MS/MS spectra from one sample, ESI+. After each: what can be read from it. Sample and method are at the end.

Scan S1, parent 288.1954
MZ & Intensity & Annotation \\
93.0480 & 52 &  \\
95.0838 & 52 &  \\
101.0755 & 75 &  \\
103.0556 & 68 &  \\
118.0599 & 52 &  \\
128.8575 & 57 &  \\
130.0678 & 54 &  \\
143.0843 & 74 & C11H11+ \\
146.0592 & 191 & C9H8NO+ \\
146.1007 & 57 &  \\
147.0652 & 178 &  \\
148.0835 & 54 &  \\
151.0750 & 65 & C9H11O2+ \\
159.0721 & 54 &  \\
160.0865 & 66 &  \\
161.0448 & 55 &  \\
174.0815 & 81 &  \\
175.0628 & 999 & C10H9NO2+• \\
176.0653 & 185 &  \\
185.2113 & 65 &  \\
186.0541 & 526 &  \\
186.1024 & 106 & C13H14O+• \\
187.0623 & 112 &  \\
188.0136 & 61 &  \\
188.0707 & 483 & C11H10NO2+ \\
189.0750 & 92 &  \\
202.0864 & 141 & C12H12NO2+ loss of C6H14 \\
203.0990 & 65 &  \\
213.1174 & 56 &  \\
214.0848 & 95 &  \\
215.0836 & 61 &  \\
234.8576 & 63 &  \\
268.1762 & 53 &  \\
272.2016 & 70 &  \\
286.1768 & 211 &  \\
288.1943 & 794 & C18H26NO2+ precursor \\
-> Composition C18H26NO2+; not identified further. Confidence 1.00. Retention time: 663 s.

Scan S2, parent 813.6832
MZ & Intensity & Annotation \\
104.1051 & 58 &  \\
111.1133 & 52 &  \\
113.1276 & 52 &  \\
124.9979 & 99 & C4HN2O3+ \\
165.8260 & 46 &  \\
184.0726 & 999 & C5H15NO4P+ \\
185.0762 & 165 &  \\
186.0744 & 53 &  \\
190.9165 & 46 &  \\
197.0513 & 47 &  \\
205.0982 & 71 &  \\
207.9969 & 118 &  \\
213.1638 & 41 & C16H21+ \\
221.9887 & 58 &  \\
229.2107 & 43 &  \\
272.2540 & 44 &  \\
291.9962 & 41 &  \\
303.1224 & 53 &  \\
336.2309 & 44 &  \\
370.3624 & 51 &  \\
426.8429 & 71 &  \\
458.1989 & 52 &  \\
461.2675 & 48 &  \\
464.1623 & 41 &  \\
495.5613 & 42 & C33H71N2+ \\
551.4874 & 49 & C30H68N2O4P+ \\
552.5188 & 49 &  \\
577.5270 & 42 &  \\
605.5654 & 46 &  \\
627.5513 & 58 &  \\
629.5862 & 44 &  \\
631.5629 & 85 &  \\
633.5671 & 50 & C36H78N2O4P+ \\
810.6388 & 41 &  \\
813.6876 & 66 & C47H94N2O6P+ precursor \\
-> Fragments are those of a sphingomyelin. Mass fits SM 42:2;O2, C47H93N2O6P, as [M+H]+. Retention time: 799 s.

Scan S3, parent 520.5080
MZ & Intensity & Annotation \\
109.1048 & 158 &  \\
120.0858 & 161 &  \\
124.0864 & 243 &  \\
131.0829 & 177 &  \\
135.0820 & 207 &  \\
137.0202 & 158 &  \\
145.1030 & 150 &  \\
150.0701 & 169 &  \\
151.1459 & 153 &  \\
167.1059 & 188 & C10H15O2+ \\
172.0810 & 134 &  \\
215.1303 & 205 &  \\
216.9271 & 158 &  \\
231.1832 & 169 &  \\
239.2771 & 142 &  \\
249.1453 & 136 &  \\
252.2712 & 213 &  \\
253.3009 & 147 &  \\
259.1265 & 145 &  \\
260.1066 & 134 &  \\
264.2675 & 999 & C18H34N+ \\
265.2705 & 475 &  \\
266.2722 & 147 &  \\
270.3192 & 257 &  \\
282.2786 & 366 & C18H36NO+ \\
283.2821 & 175 &  \\
291.2259 & 158 &  \\
332.2048 & 191 &  \\
353.0048 & 172 &  \\
388.1331 & 145 &  \\
399.9345 & 150 &  \\
471.4498 & 150 &  \\
473.2729 & 134 &  \\
480.5232 & 237 &  \\
499.5121 & 142 &  \\
518.3180 & 134 &  \\
-> Head-group and chain ions give ceramide: Cer 18:1;O2/16:0, C34H67NO3, [M+H-H2O]+. Retention time: 787 s.

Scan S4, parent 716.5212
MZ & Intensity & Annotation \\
67.0842 & 82 &  \\
81.0683 & 88 &  \\
83.0883 & 87 &  \\
95.0820 & 80 &  \\
98.0667 & 100 &  \\
109.0965 & 149 &  \\
119.0859 & 74 & C9H11+ \\
121.1009 & 74 & C9H13+ \\
135.1144 & 75 &  \\
164.0134 & 75 &  \\
167.1470 & 88 &  \\
184.0739 & 272 & C5H15NO4P+ \\
188.1064 & 85 & C12H14NO+ \\
189.1657 & 96 &  \\
200.1300 & 81 &  \\
221.2167 & 120 &  \\
263.0515 & 93 &  \\
265.2459 & 148 &  \\
283.2956 & 93 &  \\
311.2644 & 96 &  \\
313.2689 & 80 &  \\
315.2010 & 82 &  \\
319.2661 & 75 &  \\
337.2745 & 106 & C21H37O3+ \\
339.3402 & 109 &  \\
342.1876 & 78 &  \\
364.1878 & 95 &  \\
433.2159 & 88 &  \\
574.7079 & 99 &  \\
575.5037 & 892 & C37H67O4+ \\
575.6340 & 78 &  \\
576.5073 & 296 &  \\
577.5186 & 999 & C37H69O4+ \\
578.5180 & 494 &  \\
579.5200 & 77 &  \\
675.3991 & 78 &  \\
-> Composition C39H75NO8P+; not identified further. Confidence 0.99. Retention time: 626 s.

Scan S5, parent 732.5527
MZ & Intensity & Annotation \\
76.0806 & 109 &  \\
81.0736 & 113 &  \\
86.0961 & 107 & C5H12N+ \\
89.0575 & 113 &  \\
97.1006 & 100 & C7H13+ \\
98.9822 & 113 &  \\
123.1157 & 113 & C9H15+ \\
124.9969 & 98 &  \\
132.9924 & 113 &  \\
177.1662 & 94 &  \\
184.0721 & 999 & C5H15NO4P+ \\
191.0223 & 107 & C9H5NO4+• \\
191.1804 & 96 & C14H23+ \\
193.0318 & 138 &  \\
224.0133 & 122 &  \\
225.1393 & 115 &  \\
226.9503 & 124 &  \\
238.9512 & 109 &  \\
242.9221 & 113 &  \\
247.1726 & 106 &  \\
267.1812 & 109 &  \\
300.9393 & 126 &  \\
331.2056 & 117 & C24H27O+ \\
353.3073 & 98 &  \\
392.9807 & 160 &  \\
504.1966 & 115 &  \\
507.4109 & 107 &  \\
537.5175 & 111 &  \\
560.5009 & 122 & C36H66NO3+ \\
589.5273 & 264 &  \\
590.5281 & 181 & C34H73NO4P+ \\
591.5353 & 786 & C38H71O4+ \\
591.6436 & 94 &  \\
592.5381 & 390 &  \\
593.5289 & 196 &  \\
594.4984 & 98 & C36H69NO3P+ \\
-> Composition C40H79NO8P+; not identified further. Likely class: Glycerophospholipids. Confidence 0.99. Retention time: 788 s.

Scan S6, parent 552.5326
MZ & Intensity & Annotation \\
90.0903 & 111 & C4H12NO+ \\
111.1155 & 111 & C8H15+ \\
112.0871 & 115 &  \\
121.0964 & 160 &  \\
130.0970 & 113 &  \\
157.0952 & 110 &  \\
161.1345 & 98 &  \\
181.1597 & 113 & C12H21O+ \\
196.1412 & 95 &  \\
229.1114 & 111 &  \\
236.9581 & 105 &  \\
250.1942 & 102 & C16H26O2+• \\
250.2697 & 98 &  \\
252.2682 & 254 & C17H34N+ \\
253.2786 & 110 &  \\
264.2678 & 999 & C18H34N+ \\
264.3049 & 97 &  \\
265.2720 & 496 &  \\
270.2722 & 124 &  \\
278.2882 & 93 &  \\
278.3223 & 92 &  \\
279.2955 & 108 &  \\
282.2810 & 303 &  \\
283.2823 & 151 &  \\
310.2970 & 97 &  \\
345.9925 & 102 &  \\
352.3215 & 93 & C22H42NO2+ \\
417.3726 & 97 &  \\
457.1487 & 102 &  \\
504.5134 & 102 & C34H66NO+ loss of CH4O2 \\
505.4022 & 106 &  \\
508.5381 & 97 &  \\
508.5710 & 118 &  \\
535.5351 & 133 &  \\
548.8393 & 106 &  \\
550.6312 & 151 &  \\
-> Head-group and chain ions give ceramide: Cer 18:1;O2/17:0, C35H69NO3, [M+H]+. Retention time: 642 s.

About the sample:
Source: Pseudomonas aeruginosa
Mass spectrometer: maXis
Strain: PACF09
Treatment: no bicarbonate (control)
Project: Bicarbonate and Pseudomonas 3D
